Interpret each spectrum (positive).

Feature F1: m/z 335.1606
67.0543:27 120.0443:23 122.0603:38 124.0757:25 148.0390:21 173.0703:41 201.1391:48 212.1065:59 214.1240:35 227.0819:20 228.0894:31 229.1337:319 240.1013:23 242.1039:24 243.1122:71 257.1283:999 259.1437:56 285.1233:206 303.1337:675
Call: C17H23N2O5+; most likely C17H22N2O5 as [M+H]+. No structure assigned. Confidence 0.98. It comes off at 286 s.

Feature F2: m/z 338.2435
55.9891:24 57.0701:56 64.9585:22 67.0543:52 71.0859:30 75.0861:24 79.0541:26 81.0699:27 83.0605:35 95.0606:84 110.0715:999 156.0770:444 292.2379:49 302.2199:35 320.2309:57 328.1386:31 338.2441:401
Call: [M+H]+ of C18H31N3O3; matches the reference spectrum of CCCCCCCCCCCC(=O)NC(Cc1c[nH]cn1)C(=O)O. The isomer His-C12:0 fits about as well. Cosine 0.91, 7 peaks. It comes off at 345 s.

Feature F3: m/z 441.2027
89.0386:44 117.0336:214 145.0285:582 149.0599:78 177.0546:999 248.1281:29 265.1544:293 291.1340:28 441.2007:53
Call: Formula C24H28N2O6, ion [M+H]+. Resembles Diferuloyl putrescine (COc1cc(C=CC(=O)NCCCCNC(=O)C=Cc2ccc(O)c(OC)c2)ccc1O) but not peak for peak; possibly an isomer. Class: Phenols. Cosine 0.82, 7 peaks. It comes off at 287 s.

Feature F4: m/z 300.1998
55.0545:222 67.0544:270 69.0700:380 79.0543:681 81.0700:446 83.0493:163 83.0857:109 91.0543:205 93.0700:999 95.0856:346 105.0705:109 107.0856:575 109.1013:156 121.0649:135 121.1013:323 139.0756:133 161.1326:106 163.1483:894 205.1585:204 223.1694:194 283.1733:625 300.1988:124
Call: Main product ions: 283.1733 C16H27O2S+, 163.1483 C12H19+, 93.0700 C7H9+, 79.0543 C6H7+. Composition C16H30NO2S+; not identified further. Confidence 0.93. It comes off at 346 s.

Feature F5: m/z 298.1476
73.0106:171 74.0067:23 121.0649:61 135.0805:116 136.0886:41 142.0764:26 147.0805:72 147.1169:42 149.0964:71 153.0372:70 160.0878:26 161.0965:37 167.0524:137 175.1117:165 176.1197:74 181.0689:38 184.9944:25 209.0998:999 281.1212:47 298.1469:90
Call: Fragments: 209.0998 C12H17OS+, 175.1117 C12H15O+, 167.0524 C9H11OS+, 73.0106 C3H5S+. Best ion formula, uncertain: C15H24NO3S+. Confidence 0.86. It comes off at 349 s.

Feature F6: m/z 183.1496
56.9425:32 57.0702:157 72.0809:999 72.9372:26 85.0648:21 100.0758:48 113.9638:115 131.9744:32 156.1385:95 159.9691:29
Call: Assigned ions: 156.1385 C9H18NO+, 72.0809 C4H10N+, 57.0702 C4H9+. C10H19N2O+; most likely C10H18N2O as [M+H]+. No structure assigned. Confidence 0.97. It comes off at 301 s.

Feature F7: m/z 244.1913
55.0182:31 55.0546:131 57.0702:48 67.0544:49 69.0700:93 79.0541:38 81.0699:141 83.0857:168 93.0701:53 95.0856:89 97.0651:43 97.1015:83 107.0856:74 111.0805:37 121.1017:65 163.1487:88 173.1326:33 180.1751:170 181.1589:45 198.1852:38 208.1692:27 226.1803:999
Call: Fragments: 226.1803 C13H24NO2+, 180.1751 C12H22N+, 83.0857 C6H11+, 81.0699 C6H9+, 69.0700 C5H9+, 55.0546 C4H7+. C13H26NO3+; most likely C13H25NO3 as [M+H]+. No structure assigned. Likely class: Fatty Acyls. Confidence 0.98. It comes off at 324 s.
Possible structures for C13H25NO3 [M+H]+ (probability): 13-amino-13-oxotridecanoic acid, NC(=O)CCCCCCCCCCCC(=O)O (in silico), p=0.21 | not listed, p=0.79

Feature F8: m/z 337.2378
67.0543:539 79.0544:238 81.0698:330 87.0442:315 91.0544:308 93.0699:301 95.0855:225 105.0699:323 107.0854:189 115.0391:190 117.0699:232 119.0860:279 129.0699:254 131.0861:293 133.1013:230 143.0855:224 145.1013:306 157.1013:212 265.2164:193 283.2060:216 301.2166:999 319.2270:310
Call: Composition C20H33O4+; not identified further. Confidence 1.00. It comes off at 335 s.
Possible structures (probability): dinoprost, CCCCCC(O)C=CC1C(O)CC(O)C1CC=CCCCC(=O)O as [M+H-H2O]+, p=0.30 | PGB1, CCCCCC(O)C=CC1=C(CCCCCCC(=O)O)C(=O)CC1 as [M+H]+, p=0.26 | Prostaglandin F2-alpha 1,11-lactone, CCCCCC(O)C=CC1C2CC(O)C1CC=CCCCC(=O)O2 as [M+H]+, p=0.04 | not listed, p=0.40

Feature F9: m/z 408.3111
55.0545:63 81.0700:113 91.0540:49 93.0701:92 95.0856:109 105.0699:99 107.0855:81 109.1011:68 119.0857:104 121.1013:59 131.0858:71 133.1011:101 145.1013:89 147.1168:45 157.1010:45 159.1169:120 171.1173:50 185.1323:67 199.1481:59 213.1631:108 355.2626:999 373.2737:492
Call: Composition C24H42NO4+; not identified further. Likely class: Steroids and steroid derivatives. Confidence 1.00. It comes off at 332 s.
Possible structures for C24H38O4 [M+NH4]+ (probability): Apocholic acid, CC(CCC(=O)O)C1CCC2=C3CCC4CC(O)CCC4(C)C3CC(O)C21C, p=0.37 | 7alpha-hydroxy-3-oxo-5beta-cholan-24-oate, CC(CCC(=O)O)C1CCC2C3C(O)CC4CC(=O)CCC4(C)C3CCC12C, p=0.07 | not listed, p=0.56

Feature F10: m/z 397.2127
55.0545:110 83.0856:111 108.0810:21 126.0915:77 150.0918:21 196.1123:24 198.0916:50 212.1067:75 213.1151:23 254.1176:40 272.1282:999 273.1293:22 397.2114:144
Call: Composition C23H29N2O4+; not identified further. Confidence 0.98. It comes off at 335 s.

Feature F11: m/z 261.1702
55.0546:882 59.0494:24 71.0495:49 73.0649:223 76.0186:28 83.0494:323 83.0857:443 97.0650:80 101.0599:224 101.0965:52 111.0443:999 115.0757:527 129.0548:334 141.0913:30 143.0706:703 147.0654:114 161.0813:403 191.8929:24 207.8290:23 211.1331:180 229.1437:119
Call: C13H25O5+; most likely C13H24O5 as [M+H]+. No structure assigned. Confidence 1.00. It comes off at 327 s.
Possible structures for C13H24O5 [M+H]+ (probability): 6-O-(6-hydroxyhexyl) 1-O-methyl hexanedioate, COC(=O)CCCCC(=O)OCCCCCCO, p=0.45 | O=C(O)CCCCCC(=O)OCCCCCCO (in silico), p=0.06 | not listed, p=0.49

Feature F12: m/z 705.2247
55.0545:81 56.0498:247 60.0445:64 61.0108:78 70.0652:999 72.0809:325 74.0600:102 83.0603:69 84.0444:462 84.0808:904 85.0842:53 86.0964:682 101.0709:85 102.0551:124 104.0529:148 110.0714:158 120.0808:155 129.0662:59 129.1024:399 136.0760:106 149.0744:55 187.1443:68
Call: Level 4: C22H45N2O21S+. It comes off at 288 s.

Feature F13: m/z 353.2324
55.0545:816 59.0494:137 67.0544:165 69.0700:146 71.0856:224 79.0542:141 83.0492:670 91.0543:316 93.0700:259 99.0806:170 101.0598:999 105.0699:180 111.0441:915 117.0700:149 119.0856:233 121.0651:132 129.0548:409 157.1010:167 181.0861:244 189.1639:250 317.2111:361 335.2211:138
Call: Composition C20H33O5+; not identified further. Confidence 1.00. It comes off at 304 s.

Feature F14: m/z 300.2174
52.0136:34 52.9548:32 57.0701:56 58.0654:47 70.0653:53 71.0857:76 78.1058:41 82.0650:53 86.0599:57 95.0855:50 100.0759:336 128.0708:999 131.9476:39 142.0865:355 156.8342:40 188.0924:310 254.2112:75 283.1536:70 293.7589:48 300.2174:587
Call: C16H30NO4+; most likely C16H29NO4 as [M+H]+. No structure assigned. Likely class: Carboxylic acids and derivatives. Confidence 0.97. It comes off at 328 s.
Possible structures for C16H29NO4 [M+H]+ (probability): 4-(2-ethylhexoxy)-4-oxo-2-pyrrolidin-1-ylbutanoic acid, CCCCC(CC)COC(=O)CC(C(=O)O)N1CCCC1, p=0.22 | CCCCC(CC)COC(=O)CCN1CCCC1C(=O)O (in silico), p=0.08 | not listed, p=0.70

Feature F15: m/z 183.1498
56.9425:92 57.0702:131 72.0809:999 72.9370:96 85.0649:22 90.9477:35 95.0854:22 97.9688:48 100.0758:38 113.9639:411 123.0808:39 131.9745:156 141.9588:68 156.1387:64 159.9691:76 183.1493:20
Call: Assigned ions: 156.1387 C9H18NO+, 72.0809 C4H10N+, 57.0702 C4H9+. C10H19N2O+; most likely C10H18N2O as [M+H]+. No structure assigned. Confidence 0.96. It comes off at 325 s.

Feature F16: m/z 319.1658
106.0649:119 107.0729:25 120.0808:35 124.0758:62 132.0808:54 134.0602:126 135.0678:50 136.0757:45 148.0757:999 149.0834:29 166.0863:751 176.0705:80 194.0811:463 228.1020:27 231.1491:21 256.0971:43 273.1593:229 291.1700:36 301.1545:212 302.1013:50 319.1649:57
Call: C17H23N2O4+; most likely C17H22N2O4 as [M+H]+. No structure assigned. Confidence 0.86. It comes off at 287 s.

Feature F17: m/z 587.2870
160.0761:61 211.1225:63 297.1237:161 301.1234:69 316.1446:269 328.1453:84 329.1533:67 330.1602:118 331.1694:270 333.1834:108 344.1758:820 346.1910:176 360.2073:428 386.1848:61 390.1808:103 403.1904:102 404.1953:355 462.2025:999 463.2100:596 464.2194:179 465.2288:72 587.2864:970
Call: C33H39N4O6+; most likely C33H38N4O6 as [M+H]+. No structure assigned. Likely class: Tetrapyrroles and derivatives. Confidence 0.91. It comes off at 327 s.

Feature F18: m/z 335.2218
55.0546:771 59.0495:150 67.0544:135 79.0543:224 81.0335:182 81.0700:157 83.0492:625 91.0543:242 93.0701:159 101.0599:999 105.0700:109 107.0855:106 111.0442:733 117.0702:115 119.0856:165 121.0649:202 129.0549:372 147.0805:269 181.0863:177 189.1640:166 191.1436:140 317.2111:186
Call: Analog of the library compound (CCC=CCC(O)C=CC1C(O)CC2OC(=CCCCC(=O)O)CC21); mass difference -15.9949, -O. Formula C20H30O4, [M+H]+. Treat the relationship as a lead only. It comes off at 304 s.

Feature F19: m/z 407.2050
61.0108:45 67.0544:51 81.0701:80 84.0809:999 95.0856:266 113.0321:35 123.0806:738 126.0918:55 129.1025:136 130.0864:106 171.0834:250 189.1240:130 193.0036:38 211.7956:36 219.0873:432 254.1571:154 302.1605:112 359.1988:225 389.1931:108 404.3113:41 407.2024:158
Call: C18H35N2O4S2+; most likely C18H34N2O4S2 as [M+H]+. No structure assigned. Likely class: Carboxylic acids and derivatives. Confidence 0.92. It comes off at 323 s.
Possible structures for C18H34N2O4S2 [M+H]+ (probability): CSCCC(CCCCC(=O)NCCCCC(NC(C)=O)C(=O)O)SC (in silico), p=0.12 | not listed, p=0.88

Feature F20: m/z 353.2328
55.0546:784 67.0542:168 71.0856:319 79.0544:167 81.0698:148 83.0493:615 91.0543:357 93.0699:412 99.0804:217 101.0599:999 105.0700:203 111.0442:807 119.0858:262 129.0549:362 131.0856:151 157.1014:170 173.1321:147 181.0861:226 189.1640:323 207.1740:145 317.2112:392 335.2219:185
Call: Composition C20H33O5+; not identified further. Confidence 1.00. It comes off at 328 s.

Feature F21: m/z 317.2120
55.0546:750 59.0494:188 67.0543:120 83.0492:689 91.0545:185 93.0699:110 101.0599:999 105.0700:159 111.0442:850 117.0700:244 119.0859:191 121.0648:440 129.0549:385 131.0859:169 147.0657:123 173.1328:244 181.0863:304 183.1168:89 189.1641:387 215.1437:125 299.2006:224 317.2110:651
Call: Peaks explained: 111.0442 C6H7O2+, 101.0599 C5H9O2+, 83.0492 C5H7O+, 55.0546 C4H7+. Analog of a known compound (CCC=CCC(O)C=CC1C(O)CC2OC(=CCCCC(=O)O)CC21); mass difference -34.0055, -H2O2. So [M+H]+ of C20H28O3. The link is tentative. Possibly an in-source product of F18. It comes off at 305 s.

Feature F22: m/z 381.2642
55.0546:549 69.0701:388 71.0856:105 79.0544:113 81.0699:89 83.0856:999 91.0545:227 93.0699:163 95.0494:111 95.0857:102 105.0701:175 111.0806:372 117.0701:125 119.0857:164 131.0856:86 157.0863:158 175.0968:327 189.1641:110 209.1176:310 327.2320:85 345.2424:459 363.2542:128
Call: Fragment formulas: 345.2424 C22H33O3+, 83.0856 C6H11+, 69.0701 C5H9+, 55.0546 C4H7+. Composition C22H37O5+; not identified further. Likely class: Fatty Acyls. Confidence 0.99. It comes off at 329 s.

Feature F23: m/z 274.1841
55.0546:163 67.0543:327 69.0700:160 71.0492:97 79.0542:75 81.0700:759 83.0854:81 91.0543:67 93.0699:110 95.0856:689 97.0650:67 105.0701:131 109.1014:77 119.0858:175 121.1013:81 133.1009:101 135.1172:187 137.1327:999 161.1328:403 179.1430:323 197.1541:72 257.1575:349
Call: Assigned ions: 257.1575 C14H25O2S+, 161.1328 C12H17+, 137.1327 C10H17+, 95.0856 C7H11+, 81.0700 C6H9+, 67.0543 C5H7+. Composition C14H28NO2S+; not identified further. Confidence 0.96. It comes off at 331 s.

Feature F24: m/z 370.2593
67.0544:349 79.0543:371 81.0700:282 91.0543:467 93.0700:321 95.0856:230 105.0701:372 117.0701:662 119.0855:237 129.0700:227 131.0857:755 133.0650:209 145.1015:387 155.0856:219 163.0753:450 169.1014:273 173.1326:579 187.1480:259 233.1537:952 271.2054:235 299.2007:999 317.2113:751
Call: Assigned ions: 317.2113 C20H29O3+, 299.2007 C20H27O2+, 173.1326 C13H17+, 131.0857 C10H11+, 117.0701 C9H9+, 91.0543 C7H7+. Prostaglandin E2, CCCCCC(O)C=CC1C(O)CC(=O)C1CC=CCCCC(=O)O or a close isomer (C20H32O5, [M+NH4]+). Likely class: Fatty Acyls. Confidence 0.90. It comes off at 346 s.
Possible structures for C20H32O5 [M+NH4]+ (probability): Prostaglandin E2, CCCCCC(O)C=CC1C(O)CC(=O)C1CC=CCCCC(=O)O, p=0.34 | PGI2, CCCCCC(O)C=CC1C(O)CC2OC(=CCCCC(=O)O)CC21, p=0.06 | CCCCCC=CCC(O)C=CC1C(=O)CC(O)C1CCCC(=O)O, p=0.06 | CCCCC(O)CC=CC1C(O)CC(=O)C1CC=CCCCC(=O)O, p=0.04 | CCCCCC(O)C=CC1C(O)CC2OCC(=CCCCC(=O)O)C21, p=0.03 | not listed, p=0.47

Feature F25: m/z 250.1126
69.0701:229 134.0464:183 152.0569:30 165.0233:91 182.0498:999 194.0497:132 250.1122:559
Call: C11H16N5S+; most likely C11H15N5S as [M+H]+. No structure assigned. Likely class: Imidazopyrimidines. Confidence 0.96. It comes off at 325 s.
Possible structures for C11H15N5S [M+H]+ (probability): N-(3-methylbut-2-enyl)-2-methylsulfanyl-7H-purin-6-amine, CSc1nc(NCC=C(C)C)c2[nH]cnc2n1, p=0.34 | not listed, p=0.66

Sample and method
Organism: Mus musculus
Instrument: Q Exactive
Data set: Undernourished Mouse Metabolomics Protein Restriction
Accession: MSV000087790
